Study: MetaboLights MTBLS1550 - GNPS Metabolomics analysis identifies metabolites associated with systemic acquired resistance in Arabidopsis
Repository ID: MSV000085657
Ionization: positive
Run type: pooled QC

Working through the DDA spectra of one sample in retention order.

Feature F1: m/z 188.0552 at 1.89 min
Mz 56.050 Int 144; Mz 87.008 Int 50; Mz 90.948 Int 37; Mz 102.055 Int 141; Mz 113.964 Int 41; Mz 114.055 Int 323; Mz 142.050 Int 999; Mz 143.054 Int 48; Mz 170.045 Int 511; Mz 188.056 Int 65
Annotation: Ion formula C7H10NO5+; adduct and structure open. Likely class: Carboxylic acids and derivatives. (p = 1.00).
Peak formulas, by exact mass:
  56.050 = C3H6N+
  87.008 = C3H3O3+
  102.055 = C4H8NO2+ (C3H2O3 lost)
  114.055 = C5H8NO2+ (C2H2O3 lost)
  142.050 = C6H8NO3+ (CH2O2 lost)
  170.045 = C7H8NO4+ (H2O lost)
  188.056 = precursor

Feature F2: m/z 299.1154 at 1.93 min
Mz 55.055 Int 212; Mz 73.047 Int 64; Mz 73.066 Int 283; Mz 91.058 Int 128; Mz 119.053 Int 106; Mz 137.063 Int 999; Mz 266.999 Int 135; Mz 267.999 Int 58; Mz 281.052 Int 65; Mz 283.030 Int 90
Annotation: C11H23O7S+; most likely C11H22O7S as [M+H]+. No structure assigned. (p = 0.92).
Peak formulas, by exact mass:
  55.055 = C4H7+
  73.066 = C4H9O+
  91.058 = C4H11S+
  119.053 = C5H11OS+
  137.063 = C5H13O2S+

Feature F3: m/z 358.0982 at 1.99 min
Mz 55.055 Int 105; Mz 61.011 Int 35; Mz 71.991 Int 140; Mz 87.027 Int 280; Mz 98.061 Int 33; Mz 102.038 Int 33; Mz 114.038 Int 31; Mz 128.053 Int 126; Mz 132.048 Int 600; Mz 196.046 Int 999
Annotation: C12H24NO7S2+; most likely C12H23NO7S2 as [M+H]+. No structure assigned. (p = 0.99).
Peak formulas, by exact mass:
  55.055 = C4H7+
  71.991 = C2H2NS+
  87.027 = C4H7S+
  128.053 = C6H10NS+
  132.048 = C5H10NOS+
  196.046 = C6H14NO2S2+
Structure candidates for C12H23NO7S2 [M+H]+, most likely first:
  CS(=O)CCCCC(=NO)SC1OC(CO)C(O)C(O)C1O: 0.10
  other: 0.90

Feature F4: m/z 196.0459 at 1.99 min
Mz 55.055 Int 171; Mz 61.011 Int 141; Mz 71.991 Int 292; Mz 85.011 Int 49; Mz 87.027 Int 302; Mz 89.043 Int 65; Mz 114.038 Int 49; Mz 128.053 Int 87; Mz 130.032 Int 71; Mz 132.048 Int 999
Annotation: C6H14NO2S2+; most likely C6H13NO2S2 as [M+H]+. No structure assigned. (p = 0.99).
Peak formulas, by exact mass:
  55.055 = C4H7+
  61.011 = C2H5S+
  71.991 = C2H2NS+
  85.011 = C4H5S+
  87.027 = C4H7S+
  89.043 = C4H9S+
  114.038 = C5H8NS+ (CH6O2S lost)
  128.053 = C6H10NS+ (H4O2S lost)
  130.032 = C5H8NOS+ (CH6OS lost)
  132.048 = C5H10NOS+ (CH4OS lost)

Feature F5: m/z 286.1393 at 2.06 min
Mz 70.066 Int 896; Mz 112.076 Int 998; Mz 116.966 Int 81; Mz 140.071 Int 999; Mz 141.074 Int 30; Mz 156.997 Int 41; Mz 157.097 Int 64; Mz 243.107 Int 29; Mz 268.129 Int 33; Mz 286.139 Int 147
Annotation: C12H20N3O5+; most likely C12H19N3O5 as [M+H]+. No structure assigned. Likely class: Carboxylic acids and derivatives. (p = 0.99).
Peak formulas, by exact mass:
  70.066 = C4H8N+
  112.076 = C6H10NO+
  140.071 = C7H10NO2+
  157.097 = C7H13N2O2+
  286.139 = precursor
Structure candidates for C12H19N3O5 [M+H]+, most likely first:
  CC(=O)N1CCCC1C(=O)NC(CCC(N)=O)C(=O)O (in silico): 0.15
  other: 0.85

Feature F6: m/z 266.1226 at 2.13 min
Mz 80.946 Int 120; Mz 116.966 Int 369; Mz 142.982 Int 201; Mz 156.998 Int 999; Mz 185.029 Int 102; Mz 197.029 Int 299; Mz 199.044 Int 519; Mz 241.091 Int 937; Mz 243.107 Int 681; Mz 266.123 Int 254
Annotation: Not annotated.

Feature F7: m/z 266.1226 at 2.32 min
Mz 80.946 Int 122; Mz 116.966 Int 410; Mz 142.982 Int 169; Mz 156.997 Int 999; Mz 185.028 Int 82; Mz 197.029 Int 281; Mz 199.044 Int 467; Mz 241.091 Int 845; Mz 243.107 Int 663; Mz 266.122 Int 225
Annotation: Not annotated.

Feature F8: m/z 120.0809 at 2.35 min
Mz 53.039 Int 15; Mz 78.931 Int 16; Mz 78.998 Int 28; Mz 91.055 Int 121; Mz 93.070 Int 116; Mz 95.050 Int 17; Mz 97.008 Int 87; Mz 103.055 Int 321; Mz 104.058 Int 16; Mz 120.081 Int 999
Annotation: Ion formula C8H10N+; adduct and structure open. (p = 1.00).
Peak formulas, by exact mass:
  53.039 = C4H5+ (C4H5N lost)
  91.055 = C7H7+ (CH3N lost)
  93.070 = C7H9+ (HCN lost)
  103.055 = C8H7+ (NH3 lost)
  120.081 = precursor

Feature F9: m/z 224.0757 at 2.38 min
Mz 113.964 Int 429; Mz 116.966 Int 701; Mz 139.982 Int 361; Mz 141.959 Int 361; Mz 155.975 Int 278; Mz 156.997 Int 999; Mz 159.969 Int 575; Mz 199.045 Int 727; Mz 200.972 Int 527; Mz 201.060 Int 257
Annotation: Unknown.

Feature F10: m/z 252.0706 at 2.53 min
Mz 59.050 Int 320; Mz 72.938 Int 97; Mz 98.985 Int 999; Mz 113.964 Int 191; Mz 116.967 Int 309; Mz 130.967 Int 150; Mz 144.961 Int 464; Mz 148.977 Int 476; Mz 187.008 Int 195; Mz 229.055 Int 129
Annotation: No annotation.

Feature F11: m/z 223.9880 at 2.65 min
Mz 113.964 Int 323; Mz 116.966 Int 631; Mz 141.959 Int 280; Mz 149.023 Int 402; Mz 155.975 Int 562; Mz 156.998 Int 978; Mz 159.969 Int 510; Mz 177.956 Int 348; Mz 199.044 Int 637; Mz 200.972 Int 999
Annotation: No annotation.

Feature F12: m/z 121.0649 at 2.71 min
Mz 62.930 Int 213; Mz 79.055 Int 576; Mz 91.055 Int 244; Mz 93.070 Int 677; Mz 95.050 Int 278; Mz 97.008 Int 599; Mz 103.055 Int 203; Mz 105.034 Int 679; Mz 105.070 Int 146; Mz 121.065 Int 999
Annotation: Ion formula C8H9O+; adduct and structure open. (p = 0.99).
Peak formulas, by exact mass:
  79.055 = C6H7+ (C2H2O lost)
  91.055 = C7H7+ (CH2O lost)
  93.070 = C7H9+ (CO lost)
  95.050 = C6H7O+ (C2H2 lost)
  103.055 = C8H7+ (H2O lost)
  105.034 = C7H5O+ (CH4 lost)
  121.065 = precursor

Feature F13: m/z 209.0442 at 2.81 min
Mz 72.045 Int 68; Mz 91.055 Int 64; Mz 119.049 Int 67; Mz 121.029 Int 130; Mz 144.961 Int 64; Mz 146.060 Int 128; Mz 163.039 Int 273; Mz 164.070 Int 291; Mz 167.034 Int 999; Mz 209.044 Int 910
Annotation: Ion formula C10H9O5+; adduct and structure open. (p = 0.91).
Peak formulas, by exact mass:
  91.055 = C7H7+
  119.049 = C8H7O+ (C2H2O4 lost)
  121.029 = C7H5O2+ (C3H4O3 lost)
  163.039 = C9H7O3+ (CH2O2 lost)
  167.034 = C8H7O4+ (C2H2O lost)
  209.044 = precursor

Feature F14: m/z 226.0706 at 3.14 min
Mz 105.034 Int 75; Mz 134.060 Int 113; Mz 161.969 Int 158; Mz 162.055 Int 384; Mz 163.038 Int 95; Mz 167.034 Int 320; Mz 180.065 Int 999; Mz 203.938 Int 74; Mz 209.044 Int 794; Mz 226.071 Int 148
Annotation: Ion formula C10H12NO5+; adduct and structure open. (p = 1.00).
Peak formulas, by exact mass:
  105.034 = C7H5O+
  134.060 = C8H8NO+ (C2H4O4 lost)
  162.055 = C9H8NO2+ (CH2O2 + H2O lost)
  163.038 = C9H7O3+ (CH5NO2 lost)
  167.034 = C8H7O4+ (C2H5NO lost)
  180.065 = C9H10NO3+ (CH2O2 lost)
  209.044 = C10H9O5+ (NH3 lost)
  226.071 = precursor

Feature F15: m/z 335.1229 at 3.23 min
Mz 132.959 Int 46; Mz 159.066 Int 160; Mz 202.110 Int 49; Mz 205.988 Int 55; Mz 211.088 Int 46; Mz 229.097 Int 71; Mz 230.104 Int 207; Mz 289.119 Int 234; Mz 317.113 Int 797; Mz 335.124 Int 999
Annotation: C16H19N2O6+; most likely C16H18N2O6 as [M+H]+. No structure assigned. (p = 0.92).
Peak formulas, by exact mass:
  159.066 = C7H11O4+
  211.088 = C13H11N2O+
  229.097 = C13H13N2O2+
  230.104 = C13H14N2O2+•
  289.119 = C15H17N2O4+ (CH2O2 lost)
  317.113 = C16H17N2O5+ (H2O lost)
  335.124 = precursor

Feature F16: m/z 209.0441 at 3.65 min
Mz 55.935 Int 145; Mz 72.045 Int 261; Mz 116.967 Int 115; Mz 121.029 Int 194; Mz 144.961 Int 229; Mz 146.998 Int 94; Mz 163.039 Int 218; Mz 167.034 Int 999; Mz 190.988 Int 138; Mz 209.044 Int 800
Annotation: Ion formula C10H9O5+; adduct and structure open. (p = 0.98).
Peak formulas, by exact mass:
  121.029 = C7H5O2+ (C3H4O3 lost)
  163.039 = C9H7O3+ (CH2O2 lost)
  167.034 = C8H7O4+ (C2H2O lost)
  209.044 = precursor

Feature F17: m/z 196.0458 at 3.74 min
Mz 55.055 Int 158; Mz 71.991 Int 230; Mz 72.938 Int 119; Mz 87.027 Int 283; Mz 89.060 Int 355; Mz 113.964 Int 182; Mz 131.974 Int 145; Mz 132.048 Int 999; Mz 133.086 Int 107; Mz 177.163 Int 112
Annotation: C6H14NO2S2+; most likely C6H13NO2S2 as [M+H]+. No structure assigned. (p = 0.99).
Peak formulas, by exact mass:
  55.055 = C4H7+
  71.991 = C2H2NS+
  87.027 = C4H7S+
  89.060 = C4H9O2+
  132.048 = C5H10NOS+ (CH4OS lost)

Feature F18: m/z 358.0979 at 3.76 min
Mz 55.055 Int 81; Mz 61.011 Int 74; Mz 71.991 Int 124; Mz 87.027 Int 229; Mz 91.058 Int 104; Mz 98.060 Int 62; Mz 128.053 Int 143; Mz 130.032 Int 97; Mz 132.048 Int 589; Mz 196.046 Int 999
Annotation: C12H24NO7S2+; most likely C12H23NO7S2 as [M+H]+. No structure assigned. Likely class: Organooxygen compounds. (p = 0.99).
Peak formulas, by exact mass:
  55.055 = C4H7+
  61.011 = C2H5S+
  71.991 = C2H2NS+
  87.027 = C4H7S+
  91.058 = C4H11S+
  98.060 = C5H8NO+
  128.053 = C6H10NS+
  130.032 = C5H8NOS+
  132.048 = C5H10NOS+
Structure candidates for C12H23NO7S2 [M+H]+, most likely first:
  CS(=O)CCCCC(=NO)SC1OC(CO)C(O)C(O)C1O: 0.10
  other: 0.90

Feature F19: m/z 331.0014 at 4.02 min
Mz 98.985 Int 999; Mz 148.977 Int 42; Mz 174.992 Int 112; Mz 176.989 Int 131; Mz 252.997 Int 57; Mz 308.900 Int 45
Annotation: No confident match or formula.

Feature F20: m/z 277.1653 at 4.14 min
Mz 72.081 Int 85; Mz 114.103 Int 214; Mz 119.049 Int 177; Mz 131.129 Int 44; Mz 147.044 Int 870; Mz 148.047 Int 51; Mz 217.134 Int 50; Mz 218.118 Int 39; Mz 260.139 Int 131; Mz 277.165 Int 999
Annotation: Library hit: Coumaroyl agmatine; C14H20N4O2; [M+H]+; NC(N)=NCCCCNC(=O)C=Cc1ccc(O)cc1.
Peak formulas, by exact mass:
  72.081 = C4H10N+
  114.103 = C5H12N3+ (piece *CCCCN=C(N)N)
  119.049 = C8H7O+ (piece *C=Cc1ccc(O)cc1)
  131.129 = C5H15N4+ (piece *NCCCCN=C(N)N)
  147.044 = C9H7O2+ coumaroyl acylium
  217.134 = C13H17N2O+ (CH4N2O lost)
  218.118 = C13H16NO2+ (piece *CCCCNC(=O)C=Cc1ccc(O)cc1)
  277.165 = precursor

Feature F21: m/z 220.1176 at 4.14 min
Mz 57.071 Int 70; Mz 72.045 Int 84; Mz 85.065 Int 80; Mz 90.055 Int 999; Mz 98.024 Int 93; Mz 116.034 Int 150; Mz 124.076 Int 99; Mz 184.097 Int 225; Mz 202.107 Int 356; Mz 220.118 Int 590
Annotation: Putatively pantothenic acid (C9H17NO5, [M+H]+): CC(C)(CO)C(O)C(=O)NCCC(=O)O Regioisomers cannot be ruled out by MS2.
Peak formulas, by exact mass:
  57.071 = C4H9+
  72.045 = C3H6NO+
  85.065 = C5H9O+
  90.055 = C3H8NO2+
  98.024 = C4H4NO2+
  116.034 = C4H6NO3+ (piece *C(=O)NCCC(=O)O)
  124.076 = C7H10NO+ (C2H8O4 lost)
  184.097 = C9H14NO3+ (2 H2O lost)
  202.107 = C9H16NO4+ (H2O lost)
  220.118 = precursor

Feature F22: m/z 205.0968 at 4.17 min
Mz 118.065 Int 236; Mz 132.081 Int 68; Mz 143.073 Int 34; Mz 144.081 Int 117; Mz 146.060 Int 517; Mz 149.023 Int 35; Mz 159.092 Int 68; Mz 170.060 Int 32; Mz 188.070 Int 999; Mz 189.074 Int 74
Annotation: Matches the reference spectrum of Tryptophan. Formula C11H12N2O2, ion [M+H]+, structure NC(Cc1c[nH]c2ccccc12)C(=O)O. The isomer O=C(O)CNCc1c[nH]c2ccccc12 fits about as well.
Peak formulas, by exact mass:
  118.065 = C8H8N+ (C3H5NO2 lost)
  132.081 = C9H10N+ (C2H3NO2 lost)
  144.081 = C10H10N+ (CH3NO2 lost)
  146.060 = C9H8NO+ (C2H5NO lost)
  159.092 = C10H11N2+ (CH2O2 lost)
  170.060 = C11H8NO+ (H2O + NH3 lost)
  188.070 = C11H10NO2+ (NH3 lost)

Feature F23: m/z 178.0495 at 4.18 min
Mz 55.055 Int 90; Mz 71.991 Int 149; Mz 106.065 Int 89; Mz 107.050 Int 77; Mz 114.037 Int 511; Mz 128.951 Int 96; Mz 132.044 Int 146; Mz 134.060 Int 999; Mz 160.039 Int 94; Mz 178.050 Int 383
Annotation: C9H8NO3+; most likely C9H7NO3 as [M+H]+. No structure assigned. (p = 1.00).
Peak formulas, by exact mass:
  106.065 = C7H8N+ (C2O3 lost)
  107.050 = C7H7O+ (C2HNO2 lost)
  132.044 = C8H6NO+ (CH2O2 lost)
  134.060 = C8H8NO+ (CO2 lost)
  160.039 = C9H6NO2+ (H2O lost)
  178.050 = precursor

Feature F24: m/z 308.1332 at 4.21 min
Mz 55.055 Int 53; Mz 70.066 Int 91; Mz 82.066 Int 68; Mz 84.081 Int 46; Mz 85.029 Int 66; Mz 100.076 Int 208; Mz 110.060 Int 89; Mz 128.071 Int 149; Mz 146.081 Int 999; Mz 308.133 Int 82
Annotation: Ion formula C12H22NO8+; adduct and structure open. (p = 0.99).
Peak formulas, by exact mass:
  55.055 = C4H7+
  70.066 = C4H8N+
  82.066 = C5H8N+
  84.081 = C5H10N+
  85.029 = C4H5O2+
  100.076 = C5H10NO+
  110.060 = C6H8NO+
  128.071 = C6H10NO2+
  146.081 = C6H12NO3+
  308.133 = precursor

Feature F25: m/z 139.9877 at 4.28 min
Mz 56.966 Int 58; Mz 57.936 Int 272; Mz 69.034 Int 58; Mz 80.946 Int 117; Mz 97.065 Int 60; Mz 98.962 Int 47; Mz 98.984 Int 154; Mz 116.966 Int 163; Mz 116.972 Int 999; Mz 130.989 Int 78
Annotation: Unknown.

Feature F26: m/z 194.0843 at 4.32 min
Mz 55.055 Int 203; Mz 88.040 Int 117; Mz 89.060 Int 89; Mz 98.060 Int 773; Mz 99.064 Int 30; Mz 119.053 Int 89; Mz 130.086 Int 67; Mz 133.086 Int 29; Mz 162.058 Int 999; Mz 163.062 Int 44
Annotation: C7H16NO3S+; most likely C7H15NO3S as [M+H]+. No structure assigned. (p = 0.96).
Peak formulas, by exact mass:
  55.055 = C4H7+
  88.040 = C3H6NO2+
  89.060 = C4H9O2+
  98.060 = C5H8NO+ (C2H8O2S lost)
  119.053 = C5H11OS+ (C2H5NO2 lost)
  130.086 = C6H12NO2+ (CH4OS lost)
  162.058 = C6H12NO2S+ (CH4O lost)
Structure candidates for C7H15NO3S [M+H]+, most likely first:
  COC(=O)NCCCC[S+](C)[O-] (in silico): 0.15
  other: 0.85

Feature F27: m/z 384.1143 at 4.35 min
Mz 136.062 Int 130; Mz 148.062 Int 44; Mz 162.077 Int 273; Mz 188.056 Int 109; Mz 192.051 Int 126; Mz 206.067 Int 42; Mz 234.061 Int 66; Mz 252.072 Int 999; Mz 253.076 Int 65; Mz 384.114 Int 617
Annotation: [M+H]+ of S-N6-succinyladenosine (C14H17N5O8); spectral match. OC(=O)C(CC(=O)O)Nc1ncnc2c1ncn2C1OC(CO)C(O)C1O. Compound class: Nucleosides, nucleotides, and analogues > Purine nucleosides.
Peak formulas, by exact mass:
  136.062 = C5H6N5+ protonated adenine
  234.061 = C8H12NO7+
  384.114 = precursor

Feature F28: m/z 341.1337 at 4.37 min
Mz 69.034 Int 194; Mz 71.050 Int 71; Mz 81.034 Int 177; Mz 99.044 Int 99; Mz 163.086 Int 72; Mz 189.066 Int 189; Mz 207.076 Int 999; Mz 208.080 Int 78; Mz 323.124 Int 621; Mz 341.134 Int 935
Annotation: C15H21N2O7+; most likely C15H20N2O7 as [M+H]+. No structure assigned. (p = 0.97).
Peak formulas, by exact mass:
  69.034 = C4H5O+
  71.050 = C4H7O+
  81.034 = C5H5O+
  99.044 = C5H7O2+
  163.086 = C9H11N2O+
  189.066 = C10H9N2O2+
  207.076 = C10H11N2O3+
  323.124 = C15H19N2O6+ (H2O lost)
  341.134 = precursor

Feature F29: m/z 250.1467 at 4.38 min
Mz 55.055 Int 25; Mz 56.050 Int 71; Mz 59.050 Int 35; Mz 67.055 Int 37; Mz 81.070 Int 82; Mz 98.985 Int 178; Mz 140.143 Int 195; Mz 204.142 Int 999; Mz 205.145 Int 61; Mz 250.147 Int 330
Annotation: C11H24NO3S+; most likely C11H23NO3S as [M+H]+. No structure assigned. (p = 0.96).
Peak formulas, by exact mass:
  56.050 = C3H6N+
  81.070 = C6H9+
  140.143 = C9H18N+
  204.142 = C10H22NOS+ (CH2O2 lost)
  250.147 = precursor
Structure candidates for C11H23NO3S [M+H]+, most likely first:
  (9-amino-9-carboxynonyl)-methyl-oxidosulfanium, C[S+]([O-])CCCCCCCCC(N)C(=O)O: 0.51
  N-hydroxyhexahomomethionine, CSCCCCCCCCC(NO)C(=O)O: 0.03
  other: 0.46

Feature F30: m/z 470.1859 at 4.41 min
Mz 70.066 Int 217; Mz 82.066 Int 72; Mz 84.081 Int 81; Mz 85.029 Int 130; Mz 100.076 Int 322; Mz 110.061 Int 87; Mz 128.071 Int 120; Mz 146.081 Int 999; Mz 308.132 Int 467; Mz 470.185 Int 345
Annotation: Ion formula C18H32NO13+; adduct and structure open. (p = 0.92).
Peak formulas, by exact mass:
  70.066 = C4H8N+
  82.066 = C5H8N+
  84.081 = C5H10N+
  85.029 = C4H5O2+
  100.076 = C5H10NO+
  110.061 = C6H8NO+
  128.071 = C6H10NO2+
  146.081 = C6H12NO3+
  470.185 = precursor

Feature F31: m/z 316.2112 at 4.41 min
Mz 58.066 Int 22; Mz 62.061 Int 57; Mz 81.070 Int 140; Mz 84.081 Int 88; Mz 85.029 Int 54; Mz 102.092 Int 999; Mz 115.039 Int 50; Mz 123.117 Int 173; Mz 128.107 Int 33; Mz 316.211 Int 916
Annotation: C16H30NO5+; most likely C16H29NO5 as [M+H]+. No structure assigned. Likely class: Fatty Acyls. (p = 0.90).
Peak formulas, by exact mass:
  62.061 = C2H8NO+
  81.070 = C6H9+
  84.081 = C5H10N+
  85.029 = C4H5O2+
  102.092 = C5H12NO+
  115.039 = C5H7O3+
  123.117 = C9H15+
  316.211 = precursor
Structure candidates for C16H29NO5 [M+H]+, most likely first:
  COC(=O)CCC(=O)OCCN1C(C)(C)CC(O)CC1(C)C: 0.11
  CC1(C)CC(OC(=O)CCCC(=O)O)CC(C)(C)N1CCO (in silico): 0.03
  COC(=O)CCC(=O)OC1CC(C)(C)N(CCO)C(C)(C)C1 (in silico): 0.03
  other: 0.83

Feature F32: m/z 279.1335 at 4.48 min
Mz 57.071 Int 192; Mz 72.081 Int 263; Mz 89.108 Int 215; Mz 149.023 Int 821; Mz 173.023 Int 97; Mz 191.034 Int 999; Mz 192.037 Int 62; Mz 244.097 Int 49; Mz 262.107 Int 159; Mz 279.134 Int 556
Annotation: C14H19N2O4+; most likely C14H18N2O4 as [M+H]+. No structure assigned. Likely class: Cinnamic acids and derivatives. (p = 0.80).
Peak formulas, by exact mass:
  57.071 = C4H9+
  72.081 = C4H10N+
  89.108 = C4H13N2+
  149.023 = C8H5O3+
  191.034 = C10H7O4+ (C4H12N2 lost)
  244.097 = C14H14NO3+ (H2O + NH3 lost)
  262.107 = C14H16NO4+ (NH3 lost)
  279.134 = precursor

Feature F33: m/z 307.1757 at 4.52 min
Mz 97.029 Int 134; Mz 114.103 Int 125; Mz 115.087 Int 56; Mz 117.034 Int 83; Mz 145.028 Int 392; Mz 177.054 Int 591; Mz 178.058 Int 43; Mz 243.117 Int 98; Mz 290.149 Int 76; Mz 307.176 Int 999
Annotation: Formula C15H22N4O3, ion [M+H]+. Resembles Feruloyl agmatine (COc1cc(C=CC(=O)NCCCCN=C(N)N)ccc1O) but not peak for peak; possibly an isomer.
Peak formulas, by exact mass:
  114.103 = C5H12N3+
  115.087 = C5H11N2O+
  117.034 = C8H5O+
  145.028 = C9H5O2+
  177.054 = C10H9O3+
  307.176 = precursor

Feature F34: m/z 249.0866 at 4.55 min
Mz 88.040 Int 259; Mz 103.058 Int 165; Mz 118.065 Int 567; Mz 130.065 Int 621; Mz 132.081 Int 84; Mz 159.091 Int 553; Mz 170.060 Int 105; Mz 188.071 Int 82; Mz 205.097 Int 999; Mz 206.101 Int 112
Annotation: C12H13N2O4+; most likely C12H12N2O4 as [M+H]+. No structure assigned. (p = 0.92).
Peak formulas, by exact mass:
  88.040 = C3H6NO2+
  118.065 = C8H8N+
  130.065 = C9H8N+
  132.081 = C9H10N+
  159.091 = C10H11N2+ (C2H2O4 lost)
  170.060 = C11H8NO+ (CH5NO3 lost)
  188.071 = C11H10NO2+ (CH3NO2 lost)
  205.097 = C11H13N2O2+ (CO2 lost)

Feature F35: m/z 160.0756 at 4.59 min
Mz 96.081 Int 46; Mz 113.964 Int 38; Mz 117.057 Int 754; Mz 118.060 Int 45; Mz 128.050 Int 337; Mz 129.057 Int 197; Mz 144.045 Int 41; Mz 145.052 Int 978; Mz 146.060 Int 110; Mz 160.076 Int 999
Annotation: Ion formula C10H10NO+; adduct and structure open. (p = 0.99).
Peak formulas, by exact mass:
  117.057 = C8H7N+•
  128.050 = C9H6N+ (CH4O lost)
  129.057 = C9H7N+•
  144.045 = C9H6NO+ (CH4 lost)
  145.052 = C9H7NO+•
  146.060 = C9H8NO+ (CH2 lost)
  160.076 = precursor

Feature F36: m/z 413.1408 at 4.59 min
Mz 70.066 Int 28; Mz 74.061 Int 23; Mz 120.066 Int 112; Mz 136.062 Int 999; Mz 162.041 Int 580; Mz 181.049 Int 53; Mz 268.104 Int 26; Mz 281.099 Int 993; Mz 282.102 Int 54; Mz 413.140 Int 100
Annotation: Level 3: C15H20N6O8 | [M+H]+ | N6-Threonylcarbamoyladenosine or isomer | CC(O)C(NC(=O)Nc1ncnc2c1ncn2C1OC(CO)C(O)C1O)C(=O)O.
Peak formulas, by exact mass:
  74.061 = C3H8NO+
  120.066 = C4H10NO3+
  136.062 = C5H6N5+
  413.140 = precursor

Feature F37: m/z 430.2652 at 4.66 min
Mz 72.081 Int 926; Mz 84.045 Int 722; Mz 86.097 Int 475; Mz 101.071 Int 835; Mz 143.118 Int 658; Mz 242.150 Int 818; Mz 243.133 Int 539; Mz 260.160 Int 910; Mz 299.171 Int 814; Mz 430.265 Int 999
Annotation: C19H36N5O6+; most likely C19H35N5O6 as [M+H]+. No structure assigned. (p = 0.98).
Peak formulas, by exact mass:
  72.081 = C4H10N+
  84.045 = C4H6NO+
  86.097 = C5H12N+
  101.071 = C4H9N2O+
  143.118 = C7H15N2O+
  242.150 = C11H20N3O3+
  243.133 = C9H17N5O3+•
  260.160 = C11H22N3O4+
  299.171 = C13H23N4O4+
  430.265 = precursor

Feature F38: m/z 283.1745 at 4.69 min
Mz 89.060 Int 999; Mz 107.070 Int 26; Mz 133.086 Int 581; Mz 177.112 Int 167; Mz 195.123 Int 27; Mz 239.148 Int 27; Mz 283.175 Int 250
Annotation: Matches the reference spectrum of Hexaethylene glycol. Formula C12H26O7, ion [M+H]+, structure OCCOCCOCCOCCOCCOCCO.
Peak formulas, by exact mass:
  89.060 = C4H9O2+ (piece *CCOCCO)
  133.086 = C6H13O3+ (piece *CCOCCOCCO)
  177.112 = C8H17O4+ (piece *CCOCCOCCOCCO)
  195.123 = C8H19O5+ (piece *OCCOCCOCCOCCO)
  283.175 = precursor
